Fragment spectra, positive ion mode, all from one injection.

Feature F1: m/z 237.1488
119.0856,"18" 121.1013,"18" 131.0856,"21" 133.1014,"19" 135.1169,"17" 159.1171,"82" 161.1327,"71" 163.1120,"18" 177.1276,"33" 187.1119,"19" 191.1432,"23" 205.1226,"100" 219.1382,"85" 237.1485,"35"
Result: C14H21O3+; most likely C14H20O3 as [M+H]+. No structure assigned. Observed at 9.4 min.

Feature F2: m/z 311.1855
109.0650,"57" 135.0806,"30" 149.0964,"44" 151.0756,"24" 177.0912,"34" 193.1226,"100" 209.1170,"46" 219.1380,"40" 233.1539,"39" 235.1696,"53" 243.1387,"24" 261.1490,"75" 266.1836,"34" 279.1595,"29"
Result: Fragments: 261.1490 C16H21O3+, 235.1696 C15H23O2+, 193.1226 C12H17O2+, 109.0650 C7H9O+. The ion is C17H27O5+. Observed at 9.4 min.

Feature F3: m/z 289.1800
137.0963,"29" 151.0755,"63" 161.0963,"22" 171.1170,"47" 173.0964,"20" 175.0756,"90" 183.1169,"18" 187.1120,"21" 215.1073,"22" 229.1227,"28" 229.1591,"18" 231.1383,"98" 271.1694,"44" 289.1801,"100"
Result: The ion is C18H25O3+. Observed at 9.4 min.

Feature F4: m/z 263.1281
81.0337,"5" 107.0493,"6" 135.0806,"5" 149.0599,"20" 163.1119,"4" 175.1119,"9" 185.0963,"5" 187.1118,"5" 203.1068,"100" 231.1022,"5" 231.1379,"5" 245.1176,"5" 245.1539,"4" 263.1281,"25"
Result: The ion is C15H19O4+. Observed at 9.4 min.

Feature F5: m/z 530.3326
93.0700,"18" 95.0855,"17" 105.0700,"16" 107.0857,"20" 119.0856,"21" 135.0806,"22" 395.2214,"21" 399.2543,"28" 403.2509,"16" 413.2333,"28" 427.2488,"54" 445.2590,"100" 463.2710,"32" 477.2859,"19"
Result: C27H48NO9+; most likely C27H44O9 as [M+NH4]+. No structure assigned. Observed at 9.4 min.

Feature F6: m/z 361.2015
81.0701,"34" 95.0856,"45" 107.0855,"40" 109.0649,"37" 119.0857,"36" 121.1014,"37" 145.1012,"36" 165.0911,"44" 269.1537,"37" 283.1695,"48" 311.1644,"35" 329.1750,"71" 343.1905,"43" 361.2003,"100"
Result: The ion is C21H29O5+. Observed at 9.5 min.

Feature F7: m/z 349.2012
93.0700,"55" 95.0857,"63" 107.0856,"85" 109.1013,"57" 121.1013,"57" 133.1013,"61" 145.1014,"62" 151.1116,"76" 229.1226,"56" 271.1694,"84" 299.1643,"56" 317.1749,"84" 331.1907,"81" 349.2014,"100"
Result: Main product ions: 317.1749 C19H25O4+, 107.0856 C8H11+. C20H29O5+; most likely C20H28O5 as [M+H]+. No structure assigned. Observed at 9.5 min.

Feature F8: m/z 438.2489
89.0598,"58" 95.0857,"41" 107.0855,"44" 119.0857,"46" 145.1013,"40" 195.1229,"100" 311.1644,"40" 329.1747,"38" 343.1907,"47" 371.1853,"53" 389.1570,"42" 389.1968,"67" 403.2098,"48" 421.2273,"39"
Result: C23H36NO7+; most likely C23H32O7 as [M+NH4]+. No structure assigned. Observed at 9.5 min.

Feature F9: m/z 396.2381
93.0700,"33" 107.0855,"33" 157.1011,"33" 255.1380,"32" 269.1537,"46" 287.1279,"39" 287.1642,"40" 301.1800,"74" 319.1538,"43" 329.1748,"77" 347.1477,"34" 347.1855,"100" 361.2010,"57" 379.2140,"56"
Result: Fragment formulas: 361.2010 C21H29O5+, 347.1855 C20H27O5+, 329.1748 C20H25O4+, 301.1800 C19H25O3+. C21H34NO6+; most likely C21H30O6 as [M+NH4]+. No structure assigned. Observed at 9.5 min.

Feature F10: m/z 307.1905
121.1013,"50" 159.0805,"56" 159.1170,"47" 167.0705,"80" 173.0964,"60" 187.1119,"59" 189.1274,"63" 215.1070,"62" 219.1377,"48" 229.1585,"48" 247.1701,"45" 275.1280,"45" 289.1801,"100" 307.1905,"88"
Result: Fragments: 289.1801 C18H25O3+, 189.1274 C13H17O+, 187.1119 C13H15O+, 173.0964 C12H13O+, 167.0705 C9H11O3+, 159.0805 C11H11O+. The ion is C18H27O4+. Observed at 9.5 min.

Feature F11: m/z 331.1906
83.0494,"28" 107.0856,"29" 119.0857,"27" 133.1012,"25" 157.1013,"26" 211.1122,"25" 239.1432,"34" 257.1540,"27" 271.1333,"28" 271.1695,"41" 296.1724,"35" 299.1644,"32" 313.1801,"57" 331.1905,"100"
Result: The ion is C20H27O4+. Observed at 9.5 min.

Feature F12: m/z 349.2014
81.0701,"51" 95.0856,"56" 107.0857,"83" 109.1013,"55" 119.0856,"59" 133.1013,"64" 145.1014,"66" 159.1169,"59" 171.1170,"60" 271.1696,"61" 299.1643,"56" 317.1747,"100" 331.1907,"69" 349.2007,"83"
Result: Fragment formulas: 331.1907 C20H27O4+, 317.1747 C19H25O4+, 271.1696 C18H23O2+, 145.1014 C11H13+, 133.1013 C10H13+, 107.0857 C8H11+. The ion is C20H29O5+. Observed at 9.6 min.

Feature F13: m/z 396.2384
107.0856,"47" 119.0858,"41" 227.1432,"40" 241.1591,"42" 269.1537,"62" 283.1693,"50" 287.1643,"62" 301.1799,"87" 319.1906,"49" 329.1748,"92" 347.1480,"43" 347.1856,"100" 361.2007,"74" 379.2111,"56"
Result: C21H34NO6+; most likely C21H30O6 as [M+NH4]+. No structure assigned. Observed at 9.6 min.

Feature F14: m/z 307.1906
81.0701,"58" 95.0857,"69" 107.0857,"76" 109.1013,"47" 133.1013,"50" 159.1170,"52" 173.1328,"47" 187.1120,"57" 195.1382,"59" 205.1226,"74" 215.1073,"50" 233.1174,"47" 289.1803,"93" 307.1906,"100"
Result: The ion is C18H27O4+. Observed at 9.6 min.

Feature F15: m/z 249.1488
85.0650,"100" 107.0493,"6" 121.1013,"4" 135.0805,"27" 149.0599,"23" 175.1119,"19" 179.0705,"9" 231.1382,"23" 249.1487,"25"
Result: Main product ions: 135.0805 C9H11O+, 85.0650 C5H9O+. The ion is C15H21O3+. Observed at 9.7 min.

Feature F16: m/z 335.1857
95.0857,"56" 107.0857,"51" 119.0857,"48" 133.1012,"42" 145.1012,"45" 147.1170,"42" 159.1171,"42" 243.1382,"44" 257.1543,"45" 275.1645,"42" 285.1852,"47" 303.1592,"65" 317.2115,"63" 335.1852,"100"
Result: Peaks explained: 303.1592 C18H23O4+, 95.0857 C7H11+. The ion is C19H27O5+. Observed at 9.7 min.

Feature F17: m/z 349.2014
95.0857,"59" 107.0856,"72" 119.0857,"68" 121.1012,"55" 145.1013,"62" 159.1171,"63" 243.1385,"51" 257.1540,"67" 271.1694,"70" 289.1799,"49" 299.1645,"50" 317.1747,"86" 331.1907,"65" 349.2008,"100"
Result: The ion is C20H29O5+. Observed at 9.7 min.

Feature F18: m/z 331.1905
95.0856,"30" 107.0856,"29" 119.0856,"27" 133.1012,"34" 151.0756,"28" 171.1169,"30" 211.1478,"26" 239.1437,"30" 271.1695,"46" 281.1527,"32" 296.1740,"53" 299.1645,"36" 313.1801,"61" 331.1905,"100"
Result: The ion is C20H27O4+. Observed at 9.7 min.

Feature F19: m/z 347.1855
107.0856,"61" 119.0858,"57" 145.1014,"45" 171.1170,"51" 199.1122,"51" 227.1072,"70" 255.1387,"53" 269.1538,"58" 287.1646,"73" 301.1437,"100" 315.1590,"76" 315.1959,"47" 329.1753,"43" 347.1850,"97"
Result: Assigned ions: 315.1590 C19H23O4+, 301.1437 C18H21O4+. The ion is C20H27O5+. Observed at 9.8 min.

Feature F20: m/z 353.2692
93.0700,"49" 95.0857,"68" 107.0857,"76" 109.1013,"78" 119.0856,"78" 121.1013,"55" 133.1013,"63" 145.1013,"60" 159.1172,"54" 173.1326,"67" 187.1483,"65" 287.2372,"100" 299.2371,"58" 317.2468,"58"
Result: C21H37O4+; most likely C21H36O4 as [M+H]+. No structure assigned. Observed at 9.8 min.

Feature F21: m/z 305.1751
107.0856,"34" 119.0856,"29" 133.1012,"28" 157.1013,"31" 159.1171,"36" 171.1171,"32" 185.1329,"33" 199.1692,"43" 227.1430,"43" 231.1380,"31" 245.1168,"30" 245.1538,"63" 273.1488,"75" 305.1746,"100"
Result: The ion is C18H25O4+. Observed at 9.8 min.

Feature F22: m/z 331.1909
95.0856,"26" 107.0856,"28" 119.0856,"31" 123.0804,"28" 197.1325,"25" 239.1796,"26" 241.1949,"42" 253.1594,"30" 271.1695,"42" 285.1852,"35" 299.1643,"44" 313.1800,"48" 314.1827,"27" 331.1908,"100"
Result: The ion is C20H27O4+. Observed at 9.8 min.

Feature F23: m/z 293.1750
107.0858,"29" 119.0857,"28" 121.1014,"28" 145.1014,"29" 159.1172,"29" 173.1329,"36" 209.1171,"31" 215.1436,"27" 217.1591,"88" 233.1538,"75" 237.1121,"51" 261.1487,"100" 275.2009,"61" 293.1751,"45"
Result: Peaks explained: 261.1487 C16H21O3+, 217.1591 C15H21O+. The ion is C17H25O4+. Observed at 9.8 min.

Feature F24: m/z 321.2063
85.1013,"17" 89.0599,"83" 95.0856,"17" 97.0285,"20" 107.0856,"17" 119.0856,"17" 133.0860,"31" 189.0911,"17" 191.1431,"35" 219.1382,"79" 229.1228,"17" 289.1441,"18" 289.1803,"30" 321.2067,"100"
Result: Fragment formulas: 289.1803 C18H25O3+, 219.1382 C14H19O2+, 191.1431 C13H19O+, 189.0911 C12H13O2+, 97.0285 C5H5O2+, 95.0856 C7H11+. C19H29O4+; most likely C19H28O4 as [M+H]+. No structure assigned. Observed at 9.9 min.

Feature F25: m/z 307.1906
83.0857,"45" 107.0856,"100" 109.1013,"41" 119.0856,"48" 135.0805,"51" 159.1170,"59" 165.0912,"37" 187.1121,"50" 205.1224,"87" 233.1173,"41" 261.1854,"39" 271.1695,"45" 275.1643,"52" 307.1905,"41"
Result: Assigned ions: 205.1224 C13H17O2+, 159.1170 C12H15+, 107.0856 C8H11+. The ion is C18H27O4+. Observed at 9.9 min.

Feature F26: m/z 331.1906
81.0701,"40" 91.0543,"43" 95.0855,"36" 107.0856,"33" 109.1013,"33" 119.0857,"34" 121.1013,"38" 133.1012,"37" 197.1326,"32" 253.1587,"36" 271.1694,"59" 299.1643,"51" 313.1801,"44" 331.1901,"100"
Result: Assigned ions: 313.1801 C20H25O3+, 299.1643 C19H23O3+, 271.1694 C18H23O2+, 91.0543 C7H7+. The ion is C20H27O4+. Observed at 9.9 min.

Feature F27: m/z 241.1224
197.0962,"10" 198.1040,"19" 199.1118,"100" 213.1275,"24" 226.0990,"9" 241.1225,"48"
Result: The ion is C16H17O2+. Observed at 10.0 min.

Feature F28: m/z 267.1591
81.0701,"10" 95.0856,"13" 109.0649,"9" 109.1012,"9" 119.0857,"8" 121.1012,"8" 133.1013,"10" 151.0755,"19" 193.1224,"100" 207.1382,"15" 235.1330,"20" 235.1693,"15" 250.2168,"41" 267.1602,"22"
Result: The ion is C15H23O4+. Observed at 10.0 min.

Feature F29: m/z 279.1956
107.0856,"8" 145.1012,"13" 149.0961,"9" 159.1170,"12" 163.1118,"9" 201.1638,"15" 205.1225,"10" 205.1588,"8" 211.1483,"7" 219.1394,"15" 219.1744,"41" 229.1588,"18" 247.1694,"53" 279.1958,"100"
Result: Fragments: 247.1694 C16H23O2+, 229.1588 C16H21O+, 219.1744 C15H23O+, 201.1638 C15H21+. The ion is C17H27O3+. Observed at 10.1 min.

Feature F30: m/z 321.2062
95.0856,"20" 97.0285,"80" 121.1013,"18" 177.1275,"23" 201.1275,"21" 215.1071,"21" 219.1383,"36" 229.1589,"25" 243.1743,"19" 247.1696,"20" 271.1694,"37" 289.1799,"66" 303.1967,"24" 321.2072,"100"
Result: The ion is C19H29O4+. Observed at 10.2 min.

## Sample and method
Source given for the study: Ocean Environmental Samples
MS platform: Q Exactive
Method: Q Exactive
Project: 220420 CCEP2107Colimitation EnvMetabOrbi
